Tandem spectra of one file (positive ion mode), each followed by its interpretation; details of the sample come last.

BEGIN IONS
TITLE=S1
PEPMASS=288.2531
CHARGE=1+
57.0704 5 C4H9+
71.0858 4 C5H11+
73.0287 17 C3H5O2+
88.0759 5 C4H10NO+
102.0550 16 C4H8NO2+
106.0864 5 C4H12NO2+
116.0707 57 C5H10NO2+
208.8834 3
270.2434 4 C16H32NO2+ (H2O lost)
288.2533 100 C16H34NO3+ (precursor)
END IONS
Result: Tentative composition C16H34NO3+. (p = 0.77). tR 140 s.
Chance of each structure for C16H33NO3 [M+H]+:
2-(dodecylamino)-3-hydroxybutanoic acid, CCCCCCCCCCCCNC(C(=O)O)C(C)O: 44%
CCCCCCCCCCCCCNC(CO)C(=O)O: 5%
none of these: 51%

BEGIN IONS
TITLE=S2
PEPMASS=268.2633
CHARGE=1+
57.0704 22 C4H9+
60.0449 11 C2H6NO+
69.0703 52 C5H9+
71.0859 9 C5H11+
83.0856 53 C6H11+
85.1016 5 C6H13+
93.0703 6 C7H9+
97.1012 33 C7H13+
111.1168 11 C8H15+
136.0618 12
139.1481 5 C10H19+
178.1504 5
226.2531 53 C15H32N+ (C2H2O lost)
268.2633 100 C17H34NO+ (precursor)
END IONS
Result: Ion C17H34NO+, likely [M+H]+ of C17H33NO; structure open. (p = 0.77). tR 144 s.
Chance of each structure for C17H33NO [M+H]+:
N-[(E)-pentadec-2-enyl]acetamide, CCCCCCCCCCCCC=CCNC(C)=O: 26%
none of these: 74%

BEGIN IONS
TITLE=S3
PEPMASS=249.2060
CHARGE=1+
57.0704 19 C4H9+
59.0496 100 C3H7O+
124.0873 4
207.9821 4
END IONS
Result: Ion C13H29O4+, likely [M+H]+ of C13H28O4; structure open. Likely class: Organooxygen compounds. (p = 0.99). tR 147 s.
Chance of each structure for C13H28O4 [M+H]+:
Tri(propylene glycol) butyl ether, CCCCOCC(C)OCC(C)OCC(C)O: 11%
2-[2-(2-butoxypropoxy)propoxy]propan-1-ol, CCCCOC(C)COC(C)COC(C)CO: 4%
3-[3-(3-butoxypropoxy)propoxy]propan-1-ol, CCCCOCCCOCCCOCCCO: 3%
none of these: 82%

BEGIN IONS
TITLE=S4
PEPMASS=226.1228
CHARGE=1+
91.0542 100 C7H7+
92.0577 4
114.9565 12
115.9639 6
132.9670 5
143.9588 6
148.0756 7 C9H10NO+ (C6H6 lost)
161.9696 19
181.1009 7 C14H13+ (CH3NO lost)
184.2062 4
226.1231 11 C15H16NO+ (precursor)
END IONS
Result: Ion formula C15H16NO+; adduct and structure open. Likely class: Benzene and substituted derivatives. (p = 0.93). tR 150 s.

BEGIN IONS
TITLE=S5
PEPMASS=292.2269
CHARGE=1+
80.0496 2 C5H6N+
94.0652 3 C6H8N+
106.0654 2 C7H8N+
108.0808 20 C7H10N+
121.0286 1 C7H5O2+
123.0800 1 C8H11O+
150.1277 2 C10H16N+
164.1433 5 C11H18N+
176.1435 2 C12H18N+
208.1335 1 C12H18NO2+ (C6H12 lost)
222.1497 2 C13H20NO2+ (C5H10 lost)
246.2213 11 C17H28N+ (CH2O2 lost)
274.2161 8 C18H28NO+ (H2O lost)
292.2268 100 C18H30NO2+ (precursor)
END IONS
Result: Ion C18H30NO2+, likely [M+H]+ of C18H29NO2; structure open. (p = 0.83). tR 151 s.

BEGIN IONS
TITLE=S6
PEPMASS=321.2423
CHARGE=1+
69.0702 3 C5H9+
81.0700 6 C6H9+
95.0854 7 C7H11+
109.0649 5 C7H9O+
109.1011 3 C8H13+
119.0854 3 C9H11+
121.1009 2 C9H13+
123.0805 22 C8H11O+
179.1431 58 C12H19O+
246.8561 2
265.1793 15 C16H25O3+ (C4H8 lost)
274.8531 12
303.2314 6 C20H31O2+ (H2O lost)
321.2418 100 C20H33O3+ (precursor)
END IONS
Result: Ion formula C20H33O3+; adduct and structure open. (p = 1.00). tR 158 s.

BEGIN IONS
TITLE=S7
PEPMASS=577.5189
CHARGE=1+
55.0547 9 C4H7+
57.0703 55 C4H9+
67.0546 39 C5H7+
69.0703 48 C5H9+
71.0858 37 C5H11+
81.0703 53 C6H9+
83.0856 47 C6H11+
85.1015 27 C6H13+
95.0857 100 C7H11+
97.1013 37 C7H13+
109.1014 45 C8H13+
121.1012 14 C9H13+
135.1167 10 C10H15+
577.5192 43 C37H69O4+ (precursor)
END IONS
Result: Ion formula C37H69O4+; adduct and structure open. Likely class: Glycerolipids. (p = 1.00). tR 160 s.

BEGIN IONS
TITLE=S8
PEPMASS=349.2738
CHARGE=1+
57.0704 12 C4H9+
71.0858 4 C5H11+
81.0701 3 C6H9+
85.1012 9 C6H13+
89.0598 21
95.0855 8 C7H11+
109.1011 3 C8H13+
123.0801 26 C8H11O+
133.0862 11
179.1431 49 C12H19O+
195.1226 3
293.2113 15 C18H29O3+ (C4H8 lost)
331.2624 5 C22H35O2+ (H2O lost)
349.2735 100 C22H37O3+ (precursor)
END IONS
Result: Ion formula C22H37O3+; adduct and structure open. (p = 0.99). tR 163 s.

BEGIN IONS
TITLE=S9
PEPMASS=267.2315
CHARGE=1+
57.0703 20 C4H9+
69.0701 29 C5H9+
73.0285 27 C3H5O2+
83.0858 31 C6H11+
95.0854 19 C7H11+
97.0648 19 C6H9O+
97.1012 20 C7H13+
98.9841 19
99.0440 85 C5H7O2+
101.0961 21 C6H13O+
127.0754 29 C7H11O2+
155.1065 23 C9H15O2+
167.1431 26 C11H19O+
267.2312 100 C17H31O2+ (precursor)
END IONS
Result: Ion formula C17H31O2+; adduct and structure open. (p = 0.99). tR 169 s.

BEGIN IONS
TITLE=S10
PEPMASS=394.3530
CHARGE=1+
57.0703 41 C4H9+
71.0857 27 C5H11+
74.0465 5
74.0798 6
85.1012 13 C6H13+
89.0597 100
95.0852 7 C7H11+
120.1443 7
133.0861 38
168.1004 5
195.1228 69 C8H19O5+
226.9331 6
320.9481 6
377.3264 11 C21H45O5+ (NH3 lost)
END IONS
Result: Ion C21H48NO5+, likely [M+NH4]+ of C21H44O5; structure open. Likely class: Organooxygen compounds. (p = 0.96). tR 170 s.
Chance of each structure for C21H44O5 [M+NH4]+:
2-[2-[2-(2-tridecoxyethoxy)ethoxy]ethoxy]ethanol, CCCCCCCCCCCCCOCCOCCOCCOCCO: 30%
2-[2-[2-[2-(11-methyldodecoxy)ethoxy]ethoxy]ethoxy]ethanol, CC(C)CCCCCCCCCCOCCOCCOCCOCCO: 5%
none of these: 65%

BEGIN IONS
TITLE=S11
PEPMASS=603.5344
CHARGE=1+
55.0547 36 C4H7+
57.0704 24 C4H9+
67.0545 51 C5H7+
69.0702 52 C5H9+
81.0700 55 C6H9+
83.0856 70 C6H11+
93.0697 24 C7H9+
95.0855 100 C7H11+
97.1010 50 C7H13+
107.0858 23 C8H11+
109.1013 31 C8H13+
121.1010 44 C9H13+
135.1170 31 C10H15+
603.5351 31 C39H71O4+ (precursor)
END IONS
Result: Ion C39H71O4+, likely [M+H-H2O]+ of C39H72O5; structure open. Likely class: Glycerolipids. (p = 0.94). tR 170 s.

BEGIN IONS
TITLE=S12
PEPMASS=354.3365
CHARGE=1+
57.0703 6 C4H9+
59.0497 17 C3H7O+
69.0703 6 C5H9+
71.0857 5 C5H11+
73.0469 5
83.0857 11 C6H11+
87.0442 5 C4H7O2+
91.0574 16
95.0854 6 C7H11+
97.1012 15 C7H13+
103.0753 100 C5H11O2+
109.1015 5 C8H13+
111.1168 5 C8H15+
285.0096 9
END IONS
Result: Ion formula C22H44NO2+; adduct and structure open. (p = 0.99). tR 177 s.

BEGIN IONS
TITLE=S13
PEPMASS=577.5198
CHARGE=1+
55.0547 31 C4H7+
57.0703 76 C4H9+
67.0545 40 C5H7+
69.0702 58 C5H9+
71.0858 54 C5H11+
81.0700 83 C6H9+
83.0856 64 C6H11+
85.1013 33 C6H13+
95.0855 100 C7H11+
97.1010 30 C7H13+
109.1008 51 C8H13+
121.1012 28 C9H13+
123.1168 26 C9H15+
577.5181 84 C37H69O4+ (precursor)
END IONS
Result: Ion formula C37H69O4+; adduct and structure open. Likely class: Glycerolipids. (p = 1.00). tR 191 s.

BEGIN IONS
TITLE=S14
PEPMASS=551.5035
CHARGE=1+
57.0703 100 C4H9+
64.9777 10
67.0545 13 C5H7+
69.0701 23 C5H9+
71.0858 86 C5H11+
81.0704 49 C6H9+
83.0857 40 C6H11+
85.1012 49 C6H13+
95.0855 83 C7H11+
97.1011 30 C7H13+
109.1010 35 C8H13+
123.1166 9 C9H15+
239.2377 11 C16H31O+
551.5040 64 C35H67O4+ (precursor)
END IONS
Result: Ion formula C35H67O4+; adduct and structure open. (p = 1.00). tR 192 s.

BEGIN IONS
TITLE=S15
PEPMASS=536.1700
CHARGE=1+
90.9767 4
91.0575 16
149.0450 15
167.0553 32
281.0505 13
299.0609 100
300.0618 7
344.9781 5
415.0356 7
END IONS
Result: Unknown. tR 223 s.

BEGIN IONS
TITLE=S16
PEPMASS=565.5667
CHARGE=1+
281.2947 31 C18H37N2+
282.2787 100 C18H36NO+
283.2840 10
299.3056 24 C18H39N2O+
309.3261 30 C20H41N2+
310.3097 97 C20H40NO+
311.3133 10
327.3379 19 C20H43N2O+
565.5674 8 C36H73N2O2+ (precursor)
END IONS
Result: Ion C36H73N2O2+, likely [M+H]+ of C36H72N2O2; structure open. Likely class: Fatty Acyls. (p = 0.99). tR 248 s.
Chance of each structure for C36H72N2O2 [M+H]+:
N-[2-(hexadecanoylamino)ethyl]octadecanamide, CCCCCCCCCCCCCCCCCC(=O)NCCNC(=O)CCCCCCCCCCCCCCC: 57%
none of these: 43%

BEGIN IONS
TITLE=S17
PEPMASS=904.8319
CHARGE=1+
57.0703 46 C4H9+
67.0545 61 C5H7+
69.0702 59 C5H9+
71.0858 38 C5H11+
81.0700 79 C6H9+
83.0856 53 C6H11+
85.1013 29 C6H13+
95.0855 100 C7H11+
97.1013 45 C7H13+
109.1011 58 C8H13+
121.1012 34 C9H13+
135.1166 40 C10H15+
603.5325 46
605.5497 73 C39H73O4+
END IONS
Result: Level 3: TG 54:2 | C57H106O6 | [M+NH4]+. Sum composition; the individual chains are not resolved. tR 314 s.

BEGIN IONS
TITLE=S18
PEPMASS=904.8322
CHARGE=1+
55.0547 36 C4H7+
57.0704 61 C4H9+
67.0546 54 C5H7+
69.0702 70 C5H9+
71.0858 55 C5H11+
81.0700 82 C6H9+
83.0856 58 C6H11+
85.1013 34 C6H13+
95.0857 100 C7H11+
97.1010 44 C7H13+
109.1010 65 C8H13+
121.1012 32 C9H13+
603.5336 41 C39H71O4+
605.5490 69 C39H73O4+
END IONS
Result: Lipid: TG 54:2 (C57H106O6, [M+NH4]+). tR 345 s.

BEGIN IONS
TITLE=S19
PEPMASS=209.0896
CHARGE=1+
59.0608 32 C2H7N2+
109.0760 50 C6H9N2+
117.9597 51
125.0820 34
126.0773 29
149.0703 31 C8H9N2O+ (H5NaO2 lost)
149.0823 31
150.0529 33 C6H9NNaO2+ (C2H5NO lost)
150.0661 36
150.1027 47
166.0970 34
167.0795 100 C6H12N2NaO2+ (C2H2O lost)
167.0929 54
209.0873 47 C8H14N2NaO3+ (precursor)
END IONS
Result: Ion formula C8H14N2NaO3+; adduct and structure open. This ion alone may not settle the call. (p = 0.94). tR 346 s.

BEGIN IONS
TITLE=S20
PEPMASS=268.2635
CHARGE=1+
55.0548 21 C4H7+
57.0704 19 C4H9+
60.0448 25 C2H6NO+
69.0702 50 C5H9+
71.0858 5 C5H11+
82.8986 5
83.0857 50 C6H11+
85.1015 17 C6H13+
95.0857 4 C7H11+
97.1012 30 C7H13+
111.1170 19 C8H15+
226.2533 54 C15H32N+ (C2H2O lost)
268.2633 100 C17H34NO+ (precursor)
END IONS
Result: Ion formula C17H34NO+; adduct and structure open. (p = 1.00). tR 624 s.

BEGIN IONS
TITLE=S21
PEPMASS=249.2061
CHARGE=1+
57.0703 19 C4H9+
59.0496 100 C3H7O+
END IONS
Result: Ion C13H29O4+, likely [M+H]+ of C13H28O4; structure open. Likely class: Organooxygen compounds. (p = 0.99). tR 627 s.
Chance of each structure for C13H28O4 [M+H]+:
Tri(propylene glycol) butyl ether, CCCCOCC(C)OCC(C)OCC(C)O: 11%
2-[2-(2-butoxypropoxy)propoxy]propan-1-ol, CCCCOC(C)COC(C)COC(C)CO: 4%
3-[3-(3-butoxypropoxy)propoxy]propan-1-ol, CCCCOCCCOCCCOCCCO: 3%
none of these: 82%

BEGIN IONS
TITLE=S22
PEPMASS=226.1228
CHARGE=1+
91.0543 100 C7H7+
114.9563 8
148.0758 7 C9H10NO+ (C6H6 lost)
161.9695 12
181.1011 8 C14H13+ (CH3NO lost)
226.1225 12 C15H16NO+ (precursor)
END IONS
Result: Ion formula C15H16NO+; adduct and structure open. Likely class: Benzene and substituted derivatives. (p = 0.93). tR 629 s.

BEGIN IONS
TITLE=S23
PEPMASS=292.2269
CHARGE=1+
94.0653 2 C6H8N+
106.0650 2 C7H8N+
108.0807 29 C7H10N+
120.0799 1 C8H10N+
121.0285 2 C7H5O2+
133.9693 2
164.1439 2 C11H18N+
208.1329 2 C12H18NO2+ (C6H12 lost)
222.1497 3 C13H20NO2+ (C5H10 lost)
226.1874 2
246.2214 10 C17H28N+ (CH2O2 lost)
254.1105 1
274.2157 6 C18H28NO+ (H2O lost)
292.2270 100 C18H30NO2+ (precursor)
END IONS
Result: Ion C18H30NO2+, likely [M+H]+ of C18H29NO2; structure open. (p = 0.84). tR 631 s.

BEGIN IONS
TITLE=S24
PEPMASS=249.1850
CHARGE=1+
57.0704 24 C4H9+
59.0496 11 C3H7O+
81.0700 9 C6H9+
99.0444 8 C5H7O2+
123.1166 9 C9H15+
124.0866 12
133.1014 7 C10H13+
135.1167 7 C10H15+
149.1331 6 C11H17+
151.1488 11 C11H19+ (C5H6O2 lost)
191.0804 9
193.1217 60 C12H17O2+ (C4H8 lost)
207.1235 6
249.1841 100 C16H25O2+ (precursor)
END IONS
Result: Ion C16H25O2+, likely [M+H]+ of C16H24O2; structure open. (p = 0.94). tR 640 s.
Chance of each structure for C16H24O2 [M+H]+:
3',5'-Bis(tert-butyl)-4'-hydroxyacetophenone, CC(=O)c1cc(C(C)(C)C)c(O)c(C(C)(C)C)c1: 31%
none of these: 69%

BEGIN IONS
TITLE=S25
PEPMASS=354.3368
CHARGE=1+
57.0703 11 C4H9+
59.0496 17 C3H7O+
67.0546 4 C5H7+
69.0702 10 C5H9+
81.0700 9 C6H9+
83.0858 16 C6H11+
87.0443 9 C4H7O2+
95.0855 11 C7H11+
97.1014 16 C7H13+
103.0754 100 C5H11O2+
END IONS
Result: Ion formula C22H44NO2+; adduct and structure open. (p = 0.99). tR 643 s.

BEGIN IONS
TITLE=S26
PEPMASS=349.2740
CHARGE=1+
57.0704 21 C4H9+
71.0858 27 C5H11+
81.0700 10 C6H9+
83.0855 7 C6H11+
89.0598 50
109.1010 7 C8H13+
123.0805 25 C8H11O+
133.0860 19
179.1432 52 C12H19O+
195.1235 6
247.2285 4
293.2108 10 C18H29O3+ (C4H8 lost)
349.2734 100 C22H37O3+ (precursor)
END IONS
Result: Ion formula C22H37O3+; adduct and structure open. (p = 0.99). tR 644 s.

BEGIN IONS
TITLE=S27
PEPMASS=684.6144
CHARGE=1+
57.0704 49 C4H9+
67.0545 5 C5H7+
71.0858 75 C5H11+
81.0701 29 C6H9+
83.0857 11 C6H11+
85.1012 22 C6H13+
95.0857 38 C7H11+
97.1014 11 C7H13+
99.0807 40 C6H11O+
109.1011 21 C8H13+
383.3164 21 C23H43O4+
411.3463 100 C25H47O4+
412.3505 9
551.4976 30
END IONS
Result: Ion C41H82NO6+, likely [M+NH4]+ of C41H78O6; structure open. Likely class: Glycerolipids. (p = 0.99). tR 646 s.

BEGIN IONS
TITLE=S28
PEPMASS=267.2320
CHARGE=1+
55.0548 21 C4H7+
57.0704 21 C4H9+
69.0703 32 C5H9+
73.0286 27 C3H5O2+
81.0701 21 C6H9+
83.0857 31 C6H11+
85.0286 29 C4H5O2+
97.0648 22 C6H9O+
99.0441 91 C5H7O2+
101.0961 29 C6H13O+
127.0754 38 C7H11O2+
155.1069 34 C9H15O2+
167.1434 36 C11H19O+
267.2314 100 C17H31O2+ (precursor)
END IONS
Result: Ion formula C17H31O2+; adduct and structure open. (p = 0.99). tR 649 s.

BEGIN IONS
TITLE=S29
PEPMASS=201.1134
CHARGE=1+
74.0968 4
119.9575 3
123.0793 8 C6H9N3+•
159.0917 3 C10H11N2+ (CH2N2 lost)
159.1583 3
160.0877 11 C9H10N3+ (C2H3N lost)
161.0831 3 C8H9N4+ (C3H4 lost)
161.0943 12 C9H11N3+•
174.1039 7
175.0986 11 C9H11N4+ (C2H2 lost)
178.0049 3
182.1188 4
184.0876 3 C11H10N3+ (NH3 lost)
201.1144 100 C11H13N4+ (precursor)
END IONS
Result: Ion formula C11H13N4+; adduct and structure open. (p = 0.93). tR 665 s.

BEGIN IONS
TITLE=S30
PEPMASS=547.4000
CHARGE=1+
57.0704 24 C4H9+
71.0858 38 C5H11+
113.1327 12 C8H17+
193.0134 100 C9H5O5+
305.1379 90 C17H21O5+
END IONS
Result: Ion formula C33H55O6+; adduct and structure open. Likely class: Benzene and substituted derivatives. (p = 1.00). tR 706 s.

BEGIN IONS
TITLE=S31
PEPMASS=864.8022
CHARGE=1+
57.0704 64 C4H9+
67.0547 56 C5H7+
69.0703 53 C5H9+
71.0859 57 C5H11+
81.0700 80 C6H9+
83.0858 59 C6H11+
85.1013 41 C6H13+
95.0855 100 C7H11+
97.1013 45 C7H13+
109.1012 59 C8H13+
123.1169 34 C9H15+
563.5022 33 C36H67O4+
565.5220 66
591.5390 32
END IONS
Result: triacylglycerol; TG 51:1; C54H102O6; [M+NH4]+. Only the total of carbons and double bonds is known. tR 741 s.

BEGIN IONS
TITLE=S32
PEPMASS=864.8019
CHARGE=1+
57.0703 72 C4H9+
67.0546 34 C5H7+
69.0702 42 C5H9+
71.0859 68 C5H11+
81.0700 75 C6H9+
83.0856 61 C6H11+
85.1011 42 C6H13+
95.0856 100 C7H11+
97.1012 30 C7H13+
109.1011 45 C8H13+
123.1168 14 C9H15+
563.5003 14
565.5179 33 C36H69O4+
591.5352 15 C38H71O4+
END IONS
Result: Ion C54H106NO6+, likely [M+NH4]+ of C54H102O6; structure open. Likely class: Glycerolipids. (p = 0.99). tR 802 s.

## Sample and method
MS platform: Q Exactive
Run type: blank
Method: C18 RP-UHPLC positive, Q Exactive
Dataset: cheese cultures - Jan 2018
